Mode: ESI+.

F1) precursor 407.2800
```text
335.238;21 C24H31O+ loss of H8O4,
353.247;70 C24H33O2+ loss of 3 H2O,
354.250;18,
369.243;13,
371.258;86 C24H35O3+ loss of 2 H2O,
372.268;13,
387.253;41,
389.268;100 C24H37O4+ loss of H2O,
390.275;19 C24H38O4+•,
407.280;41 C24H39O5+ (precursor)
```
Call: Ion C24H39O5+, likely [M+H]+ of C24H38O5; structure open. Likely class: Steroids and steroid derivatives. Estimated probability 0.87. Retention time: 268 s.

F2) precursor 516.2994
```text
126.021;23 C2H8NO3S+,
196.027;18 C5H10NO5S+,
255.211;34 C19H27+,
257.227;26 C19H29+,
337.252;16 C24H33O+,
462.267;39 C26H40NO4S+ loss of 3 H2O,
480.280;42 C26H42NO5S+ loss of 2 H2O,
481.281;14,
498.288;50 C26H44NO6S+ loss of H2O,
516.299;100
```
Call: Ion C26H46NO7S+, likely [M+H]+ of C26H45NO7S; structure open. Likely class: Steroids and steroid derivatives. Estimated probability 0.93. Retention time: 267 s.

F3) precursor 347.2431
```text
121.102;5 C9H13+,
163.112;3,
257.191;4 C18H25O+ loss of H10O5,
265.219;8,
275.203;31,
276.204;4,
293.211;91 C18H29O3+ loss of 3 H2O,
294.213;17,
311.221;100 C18H31O4+ loss of 2 H2O,
312.227;17
```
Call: Ion C18H35O6+, likely [M+H]+ of C18H34O6; structure open. Likely class: Fatty Acyls. Estimated probability 0.98. Retention time: 259 s.
Candidates for C18H34O6 [M+H]+, with the chance of each: 0.46 Phloionic acid, O=C(O)CCCCCCCC(O)C(O)CCCCCCCC(=O)O | 0.03 13-(2,3-dihydroxycyclopentyl)-6,7-dihydroxytridecanoic acid, O=C(O)CCCCC(O)C(O)CCCCCCC1CCC(O)C1O | 0.51 something else

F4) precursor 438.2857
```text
85.028;12 C4H5O2+,
123.043;8,
144.101;4 C7H14NO2+,
159.122;4,
249.185;4 C16H25O2+,
277.180;18 C17H25O3+,
343.264;4 C23H35O2+ loss of CH5NO4,
379.209;4,
436.308;4,
438.287;100 C24H40NO6+ (precursor)
```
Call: [M+H]+ of CAR 17:4;O2, C24H39NO6 (rule-based lipid annotation). Only the carbons, unsaturation and extra oxygens of the chain are known. Retention time: 263 s.

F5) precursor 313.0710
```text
109.100;3,
133.105;3,
180.005;40,
181.011;4,
198.015;14 C8H6O6+•,
275.199;3,
280.032;3,
293.143;4,
298.044;4,
313.072;100 C17H13O6+ (precursor)
```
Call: Composition C17H13O6+; not identified further. Estimated probability 0.93. Retention time: 269 s.
Candidates for C17H12O6 [M+H]+, with the chance of each: 0.21 Betavulgarin, COc1c2c(cc3occ(-c4ccccc4O)c(=O)c13)OCO2 | 0.08 COc1ccc(-c2coc3cc(C(=O)O)cc(O)c3c2=O)cc1 | 0.06 Irisone A, COc1ccccc1-c1coc2cc3c(c(O)c2c1=O)OCO3 | 0.03 Irisolone, COc1c2c(cc3occ(-c4ccc(O)cc4)c(=O)c13)OCO2 | 0.62 something else

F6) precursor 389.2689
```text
133.102;13 C10H13+,
147.118;11 C11H15+,
213.163;14,
239.179;12 C18H23+,
355.263;48,
356.268;13,
371.257;100 C24H35O3+ loss of H2O,
372.261;21,
373.273;24,
389.269;46 C24H37O4+ (precursor)
```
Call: Composition C24H37O4+; not identified further. Likely class: Steroids and steroid derivatives. Estimated probability 1.00. Retention time: 259 s.

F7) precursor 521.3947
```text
114.091;9 C6H12NO+,
131.118;26 C6H15N2O+,
467.362;5 C30H47N2O2+ loss of 3 H2O,
485.374;24 C30H49N2O3+ loss of 2 H2O,
486.378;7,
501.320;4,
503.384;14 C30H51N2O4+ loss of H2O,
504.388;5,
519.379;10,
521.395;100 C30H53N2O5+ (precursor)
```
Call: Ion C30H53N2O5+, likely [M+H]+ of C30H52N2O5; structure open. Likely class: Steroids and steroid derivatives. Estimated probability 0.96. Retention time: 258 s.

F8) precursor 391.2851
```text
147.118;9,
159.119;8,
161.132;8 C12H17+,
337.252;17 C24H33O+ loss of 3 H2O,
355.263;100 C24H35O2+ loss of 2 H2O,
356.267;25,
373.274;100 C24H37O3+ loss of H2O,
374.277;23,
389.268;6,
391.283;35 C24H39O4+ (precursor)
```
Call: Composition C24H39O4+; not identified further. Likely class: Steroids and steroid derivatives. Estimated probability 1.00. Retention time: 269 s.

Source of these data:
Organism: Mus musculus
Mass spectrometer: maXis
Material: cecum
Treatment: Streptococcus with saline
Project: CalTech murine model autism study
Repository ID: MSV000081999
